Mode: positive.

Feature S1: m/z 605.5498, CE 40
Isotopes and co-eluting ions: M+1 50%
Large: m/z 55.0551 [C4H7+]	57.0708 [C4H9+]	67.0550 [C5H7+]	69.0706 [C5H9+]	81.0705 [C6H9+]	95.0859 [C7H11+]	605.5494 [precursor]
Medium: m/z 71.0863 [C5H11+]	79.0548 [C6H7+]	83.0861 [C6H11+]	85.1017 [C6H13+]	93.0703 [C7H9+]	97.1016 [C7H13+]	109.1014 [C8H13+]	121.1012 [C9H13+]	123.1169 [C9H15+]	135.1168 [C10H15+]	265.2520 [C18H33O+]
ID: Ion C39H73O4+, likely [M+H-H2O]+ of C39H74O5; structure open. Class: Glycerolipids. Estimated probability 0.96. RT 16.6 min.

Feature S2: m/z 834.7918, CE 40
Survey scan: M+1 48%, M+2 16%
Large: m/z 71.0862 [C5H11+]	85.1017 [C6H13+]	184.0730 [C9H12O4+•]	537.5226 [C35H69O3+]	561.5229 [C37H69O3+]	575.5026
Medium: m/z 67.0550 [C5H7+]	69.0706 [C5H9+]	81.0704 [C6H9+]	86.0969 [C5H12N+]	95.0859 [C7H11+]	109.1014 [C8H13+]	124.9997
Small: m/z 79.0548 [C6H7+]	83.0862 [C6H11+]	535.5070 [C35H67O3+]	563.5402 [C37H71O3+]	589.5543 [C39H73O3+]
ID: Level 4: C53H104NO5+. RT 16.5 min.

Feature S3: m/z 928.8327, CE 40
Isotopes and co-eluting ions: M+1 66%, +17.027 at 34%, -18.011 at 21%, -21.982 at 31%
Large: m/z 67.0550 [C5H7+]	69.0706 [C5H9+]	79.0548 [C6H7+]	81.0704 [C6H9+]	83.0860 [C6H11+]	91.0546 [C7H7+]	93.0703 [C7H9+]	95.0859 [C7H11+]	97.1015 [C7H13+]	107.0858 [C8H11+]	109.1014 [C8H13+]	121.1012 [C9H13+]	601.5179 [C39H69O4+]	605.5496 [C39H73O4+]	607.5663 [C39H75O4+]	627.5347 [C41H71O4+]	629.5494 [C41H73O4+]	631.5648 [C41H75O4+]
ID: Level 3: TG 56:4 | C59H106O6 | [M+NH4]+. RT 16.5 min.

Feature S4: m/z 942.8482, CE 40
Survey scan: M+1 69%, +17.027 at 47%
Large: m/z 67.0550 [C5H7+]	69.0706 [C5H9+]	79.0548 [C6H7+]	81.0704 [C6H9+]	95.0859 [C7H11+]	109.1014 [C8H13+]	599.5023 [C39H67O4+]	601.5179 [C39H69O4+]	615.5339 [C40H71O4+]	629.5494 [C41H73O4+]	643.5649 [C42H75O4+]	645.5807 [C42H77O4+]
Medium: m/z 83.0861 [C6H11+]	91.0547 [C7H7+]	93.0703 [C7H9+]	97.1015 [C7H13+]	107.0857 [C8H11+]	121.1012 [C9H13+]
ID: [M+NH4]+ of TG 57:4, C60H108O6 (rule-based lipid annotation). RT 16.5 min.

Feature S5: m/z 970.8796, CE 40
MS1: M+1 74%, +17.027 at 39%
Large: m/z 69.0706 [C5H9+]	79.0548 [C6H7+]	81.0705 [C6H9+]	83.0861 [C6H11+]	93.0704 [C7H9+]	95.0860 [C7H11+]	109.1014 [C8H13+]	601.5186 [C39H69O4+]	629.5498 [C41H73O4+]	643.5649 [C42H75O4+]	671.5969 [C44H79O4+]	673.6123 [C44H81O4+]
Medium: m/z 91.0547 [C7H7+]	97.1016 [C7H13+]	107.0858 [C8H11+]	121.1013 [C9H13+]	135.1168 [C10H15+]	615.5342 [C40H71O4+]
ID: triacylglycerol; TG 59:4; C62H112O6; [M+NH4]+. RT 16.8 min.

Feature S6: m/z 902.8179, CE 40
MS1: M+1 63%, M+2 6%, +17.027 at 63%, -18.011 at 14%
Large: m/z 67.0550 [C5H7+]	69.0706 [C5H9+]	81.0705 [C6H9+]	95.0860 [C7H11+]	579.5336 [C37H71O4+]	601.5177 [C39H69O4+]	603.5334 [C39H71O4+]	605.5489 [C39H73O4+]
Medium: m/z 71.0862 [C5H11+]	79.0547 [C6H7+]	83.0861 [C6H11+]	93.0704 [C7H9+]	107.0857 [C8H11+]	109.1014 [C8H13+]	121.1014 [C9H13+]	135.1168 [C10H15+]	575.5007	629.5500 [C41H73O4+]
ID: Level 3: TG 54:3 | C57H104O6 | [M+NH4]+. RT 16.5 min.

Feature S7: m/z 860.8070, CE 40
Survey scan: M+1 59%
Large: m/z 71.0862 [C5H11+]	85.1018 [C6H13+]	561.5235 [C37H69O3+]	563.5389 [C37H71O3+]	587.5396 [C39H71O3+]	601.5182
Medium: m/z 67.0550 [C5H7+]	69.0706 [C5H9+]	79.0548 [C6H7+]	81.0705 [C6H9+]	83.0861 [C6H11+]	93.0703 [C7H9+]	95.0859 [C7H11+]	97.1015 [C7H13+]	109.1013 [C8H13+]	575.5038 [C37H67O4+]	589.5535
Small: m/z 107.0857
ID: Ion C55H106NO5+, likely [M+NH4]+ of C55H102O5; structure open. Class: Glycerolipids. Estimated probability 0.97. RT 16.5 min.

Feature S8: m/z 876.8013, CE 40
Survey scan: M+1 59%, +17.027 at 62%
Large: m/z 67.0550 [C5H7+]	69.0706 [C5H9+]	81.0705 [C6H9+]	83.0860 [C6H11+]	95.0859 [C7H11+]	575.5023 [C37H67O4+]	577.5181 [C37H69O4+]	579.5329	603.5338 [C39H71O4+]
Medium: m/z 71.0862 [C5H11+]	79.0548 [C6H7+]	85.1017 [C6H13+]	93.0704 [C7H9+]	97.1017 [C7H13+]	107.0858 [C8H11+]	109.1015 [C8H13+]	121.1013 [C9H13+]	605.5493 [C39H73O4+]
ID: triacylglycerol; TG 52:2; C55H102O6; [M+NH4]+. RT 16.5 min.

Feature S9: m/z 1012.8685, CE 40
Large: m/z 88.1125 [C5H14N+]	102.1280 [C6H16N+]	667.6012 [C45H79O3+]
Medium: m/z 71.0862 [C5H11+]	79.0548 [C6H7+]	81.0704 [C6H9+]	85.1017 [C6H13+]	91.0547 [C7H7+]	93.0703 [C7H9+]	95.0858 [C7H11+]	105.0700 [C8H9+]	131.0851 [C10H11+]	184.0736	665.5854 [C45H77O3+]	697.5153
Small: m/z 117.0699 [C9H9+]	119.0857	145.1009 [C11H13+]
ID: Composition C67H114NO5+; not identified further. Another ion of the same compound would help confirm this. Estimated probability 0.90. RT 16.5 min.

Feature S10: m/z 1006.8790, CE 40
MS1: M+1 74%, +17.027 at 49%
Large: m/z 81.0705 [C6H9+]	91.0547 [C7H7+]	95.0860 [C7H11+]	649.5190 [C43H69O4+]	661.6127 [C43H81O4+]
Medium: m/z 79.0549 [C6H7+]	83.0862 [C6H11+]	88.1127 [C5H14N+]	93.0705 [C7H9+]	97.1017 [C7H13+]	105.0703 [C8H9+]	109.1011 [C8H13+]	117.0697 [C9H9+]	121.1014 [C9H13+]	131.0853 [C10H11+]	293.2258 [C22H29+]	311.2361 [C22H31O+]	707.5967 [C47H79O4+]
ID: triacylglycerol; TG 62:7; C65H112O6; [M+NH4]+. RT 16.7 min.

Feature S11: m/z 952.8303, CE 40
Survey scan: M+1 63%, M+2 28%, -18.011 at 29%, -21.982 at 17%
Large: m/z 67.0550 [C5H7+]	81.0704 [C6H9+]	91.0547 [C7H7+]	95.0859 [C7H11+]	607.5652 [C39H75O4+]	651.5344 [C43H71O4+]
Medium: m/z 71.0863 [C5H11+]	79.0548 [C6H7+]	83.0862 [C6H11+]	85.1017 [C6H13+]	93.0703 [C7H9+]	105.0702 [C8H9+]	109.1014 [C8H13+]	117.0700 [C9H9+]	131.0856 [C10H11+]	311.2354	623.5028 [C41H67O4+]	679.5653 [C45H75O4+]
ID: [M+NH4]+ of TG 58:6, C61H106O6 (rule-based lipid annotation). RT 16.5 min.

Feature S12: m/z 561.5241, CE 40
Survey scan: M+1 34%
Large: m/z 57.0344 [C3H5O+]	57.0708 [C4H9+]	71.0862 [C5H11+]	85.1017 [C6H13+]	561.5231 [precursor]
Medium: m/z 55.0551 [C4H7+]	59.0612	67.0550 [C5H7+]	69.0707 [C5H9+]	81.0708 [C6H9+]	88.1125	95.0859 [C7H11+]	102.1278
Small: m/z 79.0546	97.1017 [C7H13+]	99.1172	109.1019	538.0709
ID: Precursor ion composition C37H69O3+; no structure assigned. Possibly an in-source product of S7. RT 16.5 min.

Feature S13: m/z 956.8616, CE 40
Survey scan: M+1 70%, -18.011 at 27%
Large: m/z 67.0550 [C5H7+]	81.0705 [C6H9+]	95.0860 [C7H11+]	599.5026 [C39H67O4+]	629.5502 [C41H73O4+]	659.5966 [C43H79O4+]
Medium: m/z 69.0706 [C5H9+]	79.0548 [C6H7+]	83.0861 [C6H11+]	91.0547 [C7H7+]	93.0703 [C7H9+]	107.0858 [C8H11+]	109.1014 [C8H13+]	601.5181 [C39H69O4+]	631.5662 [C41H75O4+]	633.5811 [C41H77O4+]	655.5644 [C43H75O4+]	657.5818 [C43H77O4+]
ID: Level 3: TG 58:4 | C61H110O6 | [M+NH4]+. RT 16.7 min.

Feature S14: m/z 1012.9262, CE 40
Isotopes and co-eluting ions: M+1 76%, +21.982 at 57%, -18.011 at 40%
Large: m/z 74.0971	85.1016 [C6H13+]	88.1125	102.1280
Medium: m/z 71.0861 [C5H11+]	184.0731 [C9H12O4+•]	665.5849	667.5990
Small: m/z 79.0548 [C6H7+]	81.0703	86.0969	91.0546	95.0858	100.1124	105.0703	124.9995	681.8233	880.9918
ID: Composition C65H122NO6+; not identified further. Estimated probability 0.94. RT 16.6 min.

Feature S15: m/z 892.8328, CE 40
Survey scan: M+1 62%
Large: m/z 67.0550 [C5H7+]	69.0706 [C5H9+]	71.0863 [C5H11+]	81.0705 [C6H9+]	83.0861 [C6H11+]	95.0860 [C7H11+]	109.1015 [C8H13+]	577.5184 [C37H69O4+]	591.5342 [C38H71O4+]	593.5499 [C38H73O4+]	605.5502 [C39H73O4+]	619.5652 [C40H75O4+]
Medium: m/z 79.0548 [C6H7+]	85.1017 [C6H13+]	93.0704 [C7H9+]	97.1015 [C7H13+]	121.1012 [C9H13+]	565.5184 [C36H69O4+]
ID: Level 3: TG 53:1 | C56H106O6 | [M+NH4]+. RT 16.7 min.

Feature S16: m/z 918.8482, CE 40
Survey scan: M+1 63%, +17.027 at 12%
Large: m/z 67.0550 [C5H7+]	69.0706 [C5H9+]	81.0705 [C6H9+]	83.0861 [C6H11+]	95.0860 [C7H11+]	591.5341 [C38H71O4+]	603.5343 [C39H71O4+]	617.5502 [C40H73O4+]	619.5655 [C40H75O4+]	645.5809 [C42H77O4+]
Medium: m/z 71.0863 [C5H11+]	79.0549 [C6H7+]	93.0704 [C7H9+]	97.1016 [C7H13+]	109.1015 [C8H13+]	605.5496 [C39H73O4+]	621.5815 [C40H77O4+]	631.5648 [C41H75O4+]
ID: triacylglycerol; TG 55:2; C58H108O6; [M+NH4]+. RT 16.7 min.

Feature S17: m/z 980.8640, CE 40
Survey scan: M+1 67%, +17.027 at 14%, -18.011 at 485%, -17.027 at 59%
Large: m/z 69.0706 [C5H9+]	79.0549 [C6H7+]	81.0704 [C6H9+]	88.1126	91.0546 [C7H7+]	93.0703 [C7H9+]	95.0859 [C7H11+]	105.0702 [C8H9+]	109.1014 [C8H13+]	117.0700 [C9H9+]	119.0857 [C9H11+]	131.0855 [C10H11+]	133.1012 [C10H13+]	203.1793 [C15H23+]	623.5020 [C41H67O4+]	633.5808 [C41H77O4+]	659.5959 [C43H79O4+]	683.5966 [C45H79O4+]
ID: Composition C63H114NO6+; not identified further. Estimated probability 0.99. RT 16.6 min.

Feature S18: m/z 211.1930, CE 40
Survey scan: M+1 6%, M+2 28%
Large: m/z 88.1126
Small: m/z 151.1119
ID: No annotation. RT 16.5 min.

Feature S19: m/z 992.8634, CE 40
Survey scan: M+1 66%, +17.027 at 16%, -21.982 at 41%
Large: m/z 81.0704 [C6H9+]	91.0547 [C7H7+]	95.0859 [C7H11+]	647.5967 [C42H79O4+]
Medium: m/z 69.0706 [C5H9+]	74.0971	79.0548 [C6H7+]	83.0861 [C6H11+]	93.0703 [C7H9+]	105.0701 [C8H9+]	109.1014 [C8H13+]	117.0699 [C9H9+]	119.0855 [C9H11+]	131.0856 [C10H11+]	293.2255	311.2357	623.5019 [C41H67O4+]	719.5952 [C48H79O4+]
ID: Composition C64H114NO6+; not identified further. Class: Glycerolipids. Estimated probability 0.97. RT 16.6 min.

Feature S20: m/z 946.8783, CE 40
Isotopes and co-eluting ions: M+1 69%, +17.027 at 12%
Large: m/z 67.0550 [C5H7+]	69.0706 [C5H9+]	74.0971	81.0703 [C6H9+]	88.1126	95.0862 [C7H11+]	109.1010 [C8H13+]	137.9835	146.8698	242.0063	647.5845 [C41H77NO4+•]	649.6064
ID: Composition C60H116NO6+; not identified further. Class: Glycerolipids. Estimated probability 0.93. RT 16.7 min.

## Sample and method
Source: Mus musculus
MS platform: Thermo Q Exactive Plus Orbitrap
Sample metadata: treatment: sham surgery (control); material: heart; time: 2 weeks post-surgery; method: positive ion mode, reversed phase C18; genotype: Fgf21 floxed control (wild type)
Project: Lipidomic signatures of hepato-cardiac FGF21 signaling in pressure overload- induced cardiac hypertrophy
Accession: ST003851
